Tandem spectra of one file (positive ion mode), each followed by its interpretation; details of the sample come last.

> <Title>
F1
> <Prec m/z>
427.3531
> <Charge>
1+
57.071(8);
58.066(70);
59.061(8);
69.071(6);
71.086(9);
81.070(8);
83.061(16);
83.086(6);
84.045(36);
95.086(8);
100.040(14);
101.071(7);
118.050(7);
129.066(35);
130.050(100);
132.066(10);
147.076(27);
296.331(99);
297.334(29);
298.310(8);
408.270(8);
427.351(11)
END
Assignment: C24H47N2O4+; most likely C24H46N2O4 as [M+H]+. No structure assigned. Confidence 0.97. It comes off at 5.4 min.
Assigned peaks: 57.071 C4H9+; 58.066 C3H8N+; 59.061 C2H7N2+; 69.071 C5H9+; 71.086 C5H11+; 81.070 C6H9+; 83.061 C4H7N2+; 83.086 C6H11+; 84.045 C4H6NO+; 95.086 C7H11+; 100.040 C4H6NO2+; 101.071 C4H9N2O+; 118.050 C4H8NO3+; 129.066 C5H9N2O2+; 130.050 C5H8NO3+; 132.066 C5H10NO3+; 147.076 C5H11N2O3+; 427.351 C24H47N2O4+ (precursor)

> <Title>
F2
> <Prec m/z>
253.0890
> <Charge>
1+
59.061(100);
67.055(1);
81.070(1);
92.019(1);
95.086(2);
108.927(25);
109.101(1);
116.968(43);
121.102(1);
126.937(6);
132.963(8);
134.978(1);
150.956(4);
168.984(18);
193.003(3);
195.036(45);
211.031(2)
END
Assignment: No confident match or formula. It comes off at 5.5 min.

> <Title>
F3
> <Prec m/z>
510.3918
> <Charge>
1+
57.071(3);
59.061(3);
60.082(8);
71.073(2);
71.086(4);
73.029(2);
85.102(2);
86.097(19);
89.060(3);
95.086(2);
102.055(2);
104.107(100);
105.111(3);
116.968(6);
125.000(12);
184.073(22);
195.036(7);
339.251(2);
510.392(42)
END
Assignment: LPC O-18:0, C26H56NO6P, [M+H]+ (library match). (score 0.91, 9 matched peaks). It comes off at 5.5 min.
Assigned peaks: 57.071 C4H9+; 60.082 C3H10N+; 71.086 C5H11+; 85.102 C6H13+; 86.097 C5H12N+; 104.107 C5H14NO+; 125.000 C2H6O4P+; 184.073 C5H15NO4P+; 510.392 C26H57NO6P+ (precursor)

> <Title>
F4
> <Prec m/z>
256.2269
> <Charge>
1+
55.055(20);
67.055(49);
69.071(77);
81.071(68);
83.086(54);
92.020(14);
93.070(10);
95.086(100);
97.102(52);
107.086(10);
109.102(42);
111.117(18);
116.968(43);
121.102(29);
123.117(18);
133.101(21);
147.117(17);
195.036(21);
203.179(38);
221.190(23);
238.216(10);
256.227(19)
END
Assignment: The ion is C15H30NO2+. Confidence 1.00. It comes off at 5.6 min.
Assigned peaks: 55.055 C4H7+; 67.055 C5H7+; 69.071 C5H9+; 81.071 C6H9+; 83.086 C6H11+; 93.070 C7H9+; 95.086 C7H11+; 97.102 C7H13+; 107.086 C8H11+; 109.102 C8H13+; 111.117 C8H15+; 121.102 C9H13+; 123.117 C9H15+; 133.101 C10H13+; 203.179 C15H23+ (2 H2O + NH3 lost); 221.190 C15H25O+ (H2O + NH3 lost); 256.227 C15H30NO2+ (precursor)

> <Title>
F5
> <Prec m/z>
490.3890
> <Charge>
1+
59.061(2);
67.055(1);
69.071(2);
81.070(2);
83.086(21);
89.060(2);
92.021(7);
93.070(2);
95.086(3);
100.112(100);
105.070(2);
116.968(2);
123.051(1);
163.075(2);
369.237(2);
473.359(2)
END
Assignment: The ion is C30H52NO4+. Likely class: Steroids and steroid derivatives. Confidence 0.99. It comes off at 5.6 min.
Assigned peaks: 83.086 C6H11+; 100.112 C6H14N+

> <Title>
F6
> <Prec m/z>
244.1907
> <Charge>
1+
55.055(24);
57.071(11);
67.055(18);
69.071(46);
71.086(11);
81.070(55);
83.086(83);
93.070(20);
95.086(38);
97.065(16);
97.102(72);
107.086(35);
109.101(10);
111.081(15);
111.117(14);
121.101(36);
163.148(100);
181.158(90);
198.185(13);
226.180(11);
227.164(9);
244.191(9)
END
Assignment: C13H26NO3+; most likely C13H25NO3 as [M+H]+. No structure assigned. Likely class: Fatty Acyls. Confidence 0.92. It comes off at 5.6 min.
Chance of each structure for C13H25NO3 [M+H]+: 13-amino-13-oxotridecanoic acid, NC(=O)CCCCCCCCCCCC(=O)O (in silico) 13%; something else 87%
Assigned peaks: 55.055 C4H7+; 57.071 C4H9+; 67.055 C5H7+; 69.071 C5H9+; 71.086 C5H11+; 81.070 C6H9+; 83.086 C6H11+; 93.070 C7H9+; 95.086 C7H11+; 97.065 C6H9O+; 97.102 C7H13+; 107.086 C8H11+; 109.101 C8H13+; 111.081 C7H11O+; 111.117 C8H15+; 121.101 C9H13+; 163.148 C12H19+ (CH7NO3 lost); 181.158 C12H21O+ (CH5NO2 lost); 198.185 C12H24NO+ (CH2O2 lost); 226.180 C13H24NO2+ (H2O lost); 227.164 C13H23O3+ (NH3 lost); 244.191 C13H26NO3+ (precursor)

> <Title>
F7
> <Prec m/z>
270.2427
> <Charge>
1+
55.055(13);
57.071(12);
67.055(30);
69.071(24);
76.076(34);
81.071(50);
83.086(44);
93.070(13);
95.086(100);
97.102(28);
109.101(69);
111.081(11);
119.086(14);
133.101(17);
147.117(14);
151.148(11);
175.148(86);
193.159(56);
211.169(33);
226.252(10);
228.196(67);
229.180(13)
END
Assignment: The ion is C16H32NO2+. Confidence 0.90. It comes off at 5.7 min.
Assigned peaks: 55.055 C4H7+; 57.071 C4H9+; 67.055 C5H7+; 69.071 C5H9+; 76.076 C3H10NO+; 81.071 C6H9+; 83.086 C6H11+; 93.070 C7H9+; 95.086 C7H11+; 97.102 C7H13+; 109.101 C8H13+; 111.081 C7H11O+; 119.086 C9H11+; 133.101 C10H13+; 147.117 C11H15+; 151.148 C11H19+; 175.148 C13H19+ (C3H13NO2 lost); 193.159 C13H21O+ (C3H11NO lost); 211.169 C13H23O2+ (C3H9N lost); 228.196 C13H26NO2+ (C3H6 lost)

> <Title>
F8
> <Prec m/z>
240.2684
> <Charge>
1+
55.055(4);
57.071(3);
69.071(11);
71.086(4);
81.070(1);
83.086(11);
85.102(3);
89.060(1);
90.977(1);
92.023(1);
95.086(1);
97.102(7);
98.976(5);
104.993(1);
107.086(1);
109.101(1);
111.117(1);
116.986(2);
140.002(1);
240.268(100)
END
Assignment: The ion is C16H34N+. Confidence 1.00. It comes off at 5.7 min.
Assigned peaks: 55.055 C4H7+; 57.071 C4H9+; 69.071 C5H9+; 71.086 C5H11+; 81.070 C6H9+; 83.086 C6H11+; 85.102 C6H13+; 95.086 C7H11+; 97.102 C7H13+; 109.101 C8H13+; 111.117 C8H15+; 240.268 C16H34N+ (precursor)

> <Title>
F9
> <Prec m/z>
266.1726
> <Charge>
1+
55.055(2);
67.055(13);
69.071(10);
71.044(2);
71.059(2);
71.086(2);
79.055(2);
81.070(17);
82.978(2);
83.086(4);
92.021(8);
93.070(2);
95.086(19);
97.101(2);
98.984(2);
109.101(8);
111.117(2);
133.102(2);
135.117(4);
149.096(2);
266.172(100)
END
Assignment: The ion is C13H25NNaO3+. This ion alone may not settle the call. Confidence 0.96. It comes off at 5.7 min.
Assigned peaks: 55.055 C4H7+; 67.055 C5H7+; 69.071 C5H9+; 71.086 C5H11+; 79.055 C6H7+; 81.070 C6H9+; 83.086 C6H11+; 93.070 C7H9+; 95.086 C7H11+; 97.101 C7H13+; 109.101 C8H13+; 111.117 C8H15+; 133.102 C10H13+; 135.117 C10H15+; 149.096 C10H13O+; 266.172 C13H25NNaO3+ (precursor)

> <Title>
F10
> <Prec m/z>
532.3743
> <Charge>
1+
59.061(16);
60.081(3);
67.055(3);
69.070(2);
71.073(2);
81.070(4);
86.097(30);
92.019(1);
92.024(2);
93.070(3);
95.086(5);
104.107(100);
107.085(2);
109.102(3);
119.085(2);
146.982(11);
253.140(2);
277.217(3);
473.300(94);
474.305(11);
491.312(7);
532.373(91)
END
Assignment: C26H56NO6P, seen as [M+Na]+: LPC O-18:0. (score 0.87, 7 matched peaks). It comes off at 5.8 min.
Assigned peaks: 86.097 C5H12N+; 104.107 C5H14NO+; 146.982 C2H5NaO4P+; 473.300 C23H47NaO6P+ (C3H9N lost); 532.373 C26H56NNaO6P+ (precursor)

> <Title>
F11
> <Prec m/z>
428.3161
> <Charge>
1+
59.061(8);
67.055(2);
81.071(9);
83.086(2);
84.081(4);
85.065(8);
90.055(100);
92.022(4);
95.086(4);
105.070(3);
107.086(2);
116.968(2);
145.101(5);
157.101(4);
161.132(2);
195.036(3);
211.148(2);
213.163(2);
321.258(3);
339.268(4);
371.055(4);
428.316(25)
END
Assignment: The ion is C27H42NO3+. Confidence 0.99. It comes off at 5.8 min.
Chance of each structure for C27H45NO5 [M+H-2H2O]+: Ala-HDCA, CC(NC(=O)CCC(C)C1CCC2C3CC(O)C4CC(O)CCC4(C)C3CCC12C)C(=O)O (in silico) 12%; COC1CCC2(C)C(C1)CC(O)C1C2CCC2(C)C(C(C)CCC(=O)NCC(=O)O)CCC12 10%; COC1CC2CC(O)CCC2(C)C2CCC3(C)C(C(C)CCC(=O)NCC(=O)O)CCC3C12 4%; something else 74%
Assigned peaks: 81.071 C6H9+; 84.081 C5H10N+; 85.065 C5H9O+; 90.055 C3H8NO2+; 145.101 C11H13+; 428.316 C27H42NO3+ (precursor)

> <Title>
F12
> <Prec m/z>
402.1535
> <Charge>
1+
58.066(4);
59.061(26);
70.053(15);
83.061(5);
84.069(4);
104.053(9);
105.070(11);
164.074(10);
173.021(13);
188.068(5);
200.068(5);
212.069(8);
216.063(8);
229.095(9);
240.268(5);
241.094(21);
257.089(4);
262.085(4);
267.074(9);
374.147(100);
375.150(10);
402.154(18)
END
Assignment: Unassigned. It comes off at 5.8 min.

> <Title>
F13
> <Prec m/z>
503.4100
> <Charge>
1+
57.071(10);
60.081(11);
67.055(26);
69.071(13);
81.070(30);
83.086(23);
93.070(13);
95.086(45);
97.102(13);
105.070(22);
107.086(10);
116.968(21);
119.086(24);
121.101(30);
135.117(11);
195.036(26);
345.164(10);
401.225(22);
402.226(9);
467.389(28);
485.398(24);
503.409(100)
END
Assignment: Tentative composition C32H55O4+. Confidence 0.80. It comes off at 5.9 min.
Assigned peaks: 57.071 C4H9+; 67.055 C5H7+; 69.071 C5H9+; 81.070 C6H9+; 83.086 C6H11+; 93.070 C7H9+; 95.086 C7H11+; 97.102 C7H13+; 105.070 C8H9+; 107.086 C8H11+; 119.086 C9H11+; 121.101 C9H13+; 135.117 C10H15+; 467.389 C32H51O2+ (2 H2O lost); 503.409 C32H55O4+ (precursor)

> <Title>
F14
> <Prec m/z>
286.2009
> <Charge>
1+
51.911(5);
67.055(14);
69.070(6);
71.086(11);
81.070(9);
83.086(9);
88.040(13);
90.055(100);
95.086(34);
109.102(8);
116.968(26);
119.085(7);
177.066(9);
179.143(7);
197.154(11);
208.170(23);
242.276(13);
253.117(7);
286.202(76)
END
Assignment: The ion is C15H28NO4+. Likely class: Carboxylic acids and derivatives. Confidence 0.99. It comes off at 5.9 min.
Assigned peaks: 67.055 C5H7+; 69.070 C5H9+; 71.086 C5H11+; 81.070 C6H9+; 83.086 C6H11+; 88.040 C3H6NO2+; 90.055 C3H8NO2+; 95.086 C7H11+; 109.102 C8H13+; 119.085 C9H11+; 197.154 C12H21O2+ (C3H7NO2 lost); 208.170 C13H22NO+ (C2H6O3 lost); 286.202 C15H28NO4+ (precursor)

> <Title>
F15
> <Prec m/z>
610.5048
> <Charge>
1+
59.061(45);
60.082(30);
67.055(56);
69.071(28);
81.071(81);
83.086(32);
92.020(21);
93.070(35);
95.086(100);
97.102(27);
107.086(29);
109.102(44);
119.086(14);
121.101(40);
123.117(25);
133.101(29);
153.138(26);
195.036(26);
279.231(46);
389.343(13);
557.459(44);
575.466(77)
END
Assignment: The ion is C36H68NO6+. Confidence 0.91. It comes off at 6.0 min.
Assigned peaks: 67.055 C5H7+; 69.071 C5H9+; 81.071 C6H9+; 83.086 C6H11+; 93.070 C7H9+; 95.086 C7H11+; 97.102 C7H13+; 107.086 C8H11+; 109.102 C8H13+; 119.086 C9H11+; 121.101 C9H13+; 123.117 C9H15+; 133.101 C10H13+; 389.343 C26H45O2+; 557.459 C36H61O4+ (2 H2O + NH3 lost)

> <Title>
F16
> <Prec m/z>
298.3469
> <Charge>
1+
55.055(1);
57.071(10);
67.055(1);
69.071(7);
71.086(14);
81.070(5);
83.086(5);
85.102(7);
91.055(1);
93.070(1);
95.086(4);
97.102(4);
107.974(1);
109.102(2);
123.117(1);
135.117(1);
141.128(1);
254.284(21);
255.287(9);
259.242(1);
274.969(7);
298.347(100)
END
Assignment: The ion is C20H44N+. Confidence 0.96. It comes off at 6.0 min.
Assigned peaks: 55.055 C4H7+; 57.071 C4H9+; 69.071 C5H9+; 71.086 C5H11+; 83.086 C6H11+; 85.102 C6H13+; 97.102 C7H13+; 254.284 C17H36N+ (C3H8 lost); 298.347 C20H44N+ (precursor)

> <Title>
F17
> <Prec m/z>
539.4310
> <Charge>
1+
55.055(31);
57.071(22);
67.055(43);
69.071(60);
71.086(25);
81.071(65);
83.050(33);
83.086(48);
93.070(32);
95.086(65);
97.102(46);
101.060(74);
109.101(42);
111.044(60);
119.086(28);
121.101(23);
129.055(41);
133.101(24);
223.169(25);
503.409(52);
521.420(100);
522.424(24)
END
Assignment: Best formula C32H58O6 as [M+H]+; not identified further. It comes off at 6.0 min.
Assigned peaks: 55.055 C4H7+; 57.071 C4H9+; 67.055 C5H7+; 69.071 C5H9+; 71.086 C5H11+; 81.071 C6H9+; 83.050 C5H7O+; 83.086 C6H11+; 93.070 C7H9+; 95.086 C7H11+; 97.102 C7H13+; 101.060 C5H9O2+; 109.101 C8H13+; 111.044 C6H7O2+; 119.086 C9H11+; 121.101 C9H13+; 129.055 C6H9O3+; 133.101 C10H13+; 223.169 C14H23O2+; 521.420 C32H57O5+ (H2O lost)

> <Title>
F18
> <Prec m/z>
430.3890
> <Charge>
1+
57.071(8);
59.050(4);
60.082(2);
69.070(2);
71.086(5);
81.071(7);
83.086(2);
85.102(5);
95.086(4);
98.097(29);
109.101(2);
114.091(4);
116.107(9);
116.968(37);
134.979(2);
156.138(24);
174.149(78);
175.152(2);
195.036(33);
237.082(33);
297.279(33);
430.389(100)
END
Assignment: C25H52NO4+; most likely C25H51NO4 as [M+H]+. No structure assigned. Confidence 0.92. It comes off at 6.1 min.
Chance of each structure for C25H51NO4 [M+H]+: CCCCCCCCCCCCCCCC(=O)OC(C)CN(CC(C)O)CC(C)O (in silico) 19%; something else 81%
Assigned peaks: 57.071 C4H9+; 59.050 C3H7O+; 71.086 C5H11+; 81.071 C6H9+; 85.102 C6H13+; 95.086 C7H11+; 98.097 C6H12N+; 114.091 C6H12NO+; 116.107 C6H14NO+; 156.138 C9H18NO+; 174.149 C9H20NO2+; 430.389 C25H52NO4+ (precursor)

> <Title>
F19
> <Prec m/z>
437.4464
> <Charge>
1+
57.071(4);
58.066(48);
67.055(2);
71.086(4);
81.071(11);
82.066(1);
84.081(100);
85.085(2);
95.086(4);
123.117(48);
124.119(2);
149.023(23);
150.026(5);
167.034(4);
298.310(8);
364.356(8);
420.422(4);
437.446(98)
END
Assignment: C28H57N2O+; most likely C28H56N2O as [M+H]+. No structure assigned. Confidence 0.98. It comes off at 6.2 min.
Chance of each structure for C28H56N2O [M+H]+: CCCCCCCCCCCCCCCCCCC(=O)NC1CC(C)(C)NC(C)(C)C1 (in silico) 19%; something else 81%
Assigned peaks: 57.071 C4H9+; 58.066 C3H8N+; 71.086 C5H11+; 81.071 C6H9+; 84.081 C5H10N+; 123.117 C9H15+; 298.310 C19H40NO+; 420.422 C28H54NO+ (NH3 lost); 437.446 C28H57N2O+ (precursor)

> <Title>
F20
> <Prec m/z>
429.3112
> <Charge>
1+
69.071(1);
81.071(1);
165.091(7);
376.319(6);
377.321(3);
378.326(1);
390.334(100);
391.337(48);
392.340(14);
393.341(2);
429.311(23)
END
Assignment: No confident match or formula. It comes off at 6.3 min.

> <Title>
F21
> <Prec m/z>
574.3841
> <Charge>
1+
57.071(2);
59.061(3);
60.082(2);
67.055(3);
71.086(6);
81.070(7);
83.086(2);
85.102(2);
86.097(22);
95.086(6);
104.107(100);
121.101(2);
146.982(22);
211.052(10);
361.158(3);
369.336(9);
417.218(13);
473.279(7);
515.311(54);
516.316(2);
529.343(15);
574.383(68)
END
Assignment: C28H58NNaO7P+; most likely C28H58NO7P as [M+Na]+. No structure assigned. Confidence 0.96. It comes off at 6.4 min.
Assigned peaks: 71.086 C5H11+; 81.070 C6H9+; 86.097 C5H12N+; 95.086 C7H11+; 104.107 C5H14NO+; 146.982 C2H5NaO4P+; 369.336 C23H45O3+; 515.311 C25H49NaO7P+ (C3H9N lost); 574.383 C28H58NNaO7P+ (precursor)

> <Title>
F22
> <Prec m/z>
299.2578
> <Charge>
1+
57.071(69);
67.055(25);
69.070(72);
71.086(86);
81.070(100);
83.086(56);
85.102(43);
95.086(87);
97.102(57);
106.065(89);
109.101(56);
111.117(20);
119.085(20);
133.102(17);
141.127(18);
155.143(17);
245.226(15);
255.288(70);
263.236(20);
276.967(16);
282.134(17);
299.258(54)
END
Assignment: The ion is C18H35O3+. Confidence 1.00. It comes off at 6.4 min.
Chance of each structure: FA 18:1+1O, CCCCCCCCC1OC1CCCCCCCC(=O)O as [M+H]+ 25%; 9,10-Dihydroxystearic acid, CCCCCCCCC(O)C(O)CCCCCCCC(=O)O as [M+H-H2O]+ 5%; something else 70%
Assigned peaks: 57.071 C4H9+; 67.055 C5H7+; 69.070 C5H9+; 71.086 C5H11+; 81.070 C6H9+; 83.086 C6H11+; 85.102 C6H13+; 95.086 C7H11+; 97.102 C7H13+; 109.101 C8H13+; 111.117 C8H15+; 119.085 C9H11+; 133.102 C10H13+; 141.127 C9H17O+; 155.143 C10H19O+; 299.258 C18H35O3+ (precursor)

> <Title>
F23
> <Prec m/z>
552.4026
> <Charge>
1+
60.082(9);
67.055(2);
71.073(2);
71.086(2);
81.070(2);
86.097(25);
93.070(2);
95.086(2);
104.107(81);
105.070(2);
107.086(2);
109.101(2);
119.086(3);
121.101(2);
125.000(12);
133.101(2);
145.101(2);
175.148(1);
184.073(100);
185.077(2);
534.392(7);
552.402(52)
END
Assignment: [M+H]+ of LPC 20:0, C28H58NO7P (rule-based lipid annotation). It comes off at 6.4 min.
Assigned peaks: 60.082 C3H10N+; 86.097 C5H12N+; 104.107 C5H14NO+; 125.000 C2H6O4P+; 184.073 C5H15NO4P+; 534.392 C28H57NO6P+ (H2O lost); 552.402 C28H59NO7P+ (precursor)

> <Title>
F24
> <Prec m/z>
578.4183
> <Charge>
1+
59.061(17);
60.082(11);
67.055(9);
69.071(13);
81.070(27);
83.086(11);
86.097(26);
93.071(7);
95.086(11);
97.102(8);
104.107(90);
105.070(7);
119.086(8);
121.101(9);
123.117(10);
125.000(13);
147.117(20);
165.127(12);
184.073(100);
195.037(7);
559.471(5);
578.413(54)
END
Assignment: Fragments are those of a lysophosphatidylcholine. Mass fits LPC 22:1, C30H60NO7P, as [M+H]+. It comes off at 6.5 min.
Assigned peaks: 60.082 C3H10N+; 67.055 C5H7+; 69.071 C5H9+; 81.070 C6H9+; 83.086 C6H11+; 86.097 C5H12N+; 93.071 C7H9+; 95.086 C7H11+; 97.102 C7H13+; 104.107 C5H14NO+; 105.070 C8H9+; 119.086 C9H11+; 121.101 C9H13+; 123.117 C9H15+; 125.000 C2H6O4P+; 147.117 C11H15+; 165.127 C11H17O+; 184.073 C5H15NO4P+

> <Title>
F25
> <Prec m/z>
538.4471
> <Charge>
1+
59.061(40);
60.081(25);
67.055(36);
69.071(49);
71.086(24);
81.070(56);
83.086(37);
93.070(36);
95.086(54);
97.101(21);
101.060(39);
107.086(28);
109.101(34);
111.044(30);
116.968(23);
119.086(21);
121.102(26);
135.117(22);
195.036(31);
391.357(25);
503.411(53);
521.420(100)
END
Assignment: The ion is best explained as C32H60NO5+. It comes off at 6.5 min.
Assigned peaks: 67.055 C5H7+; 69.071 C5H9+; 71.086 C5H11+; 81.070 C6H9+; 83.086 C6H11+; 93.070 C7H9+; 95.086 C7H11+; 97.101 C7H13+; 101.060 C5H9O2+; 107.086 C8H11+; 109.101 C8H13+; 111.044 C6H7O2+; 119.086 C9H11+; 121.102 C9H13+; 135.117 C10H15+; 391.357 C26H47O2+; 503.411 C32H55O4+ (H2O + NH3 lost); 521.420 C32H57O5+ (NH3 lost)

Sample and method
Source: Homo sapiens
MS platform: Q-Exactive MS
Study design: Lipidomic profiling of human samples from a type 2 diabetes mellitus study measured on a Q-Exactive mass spectrometer.
Dataset: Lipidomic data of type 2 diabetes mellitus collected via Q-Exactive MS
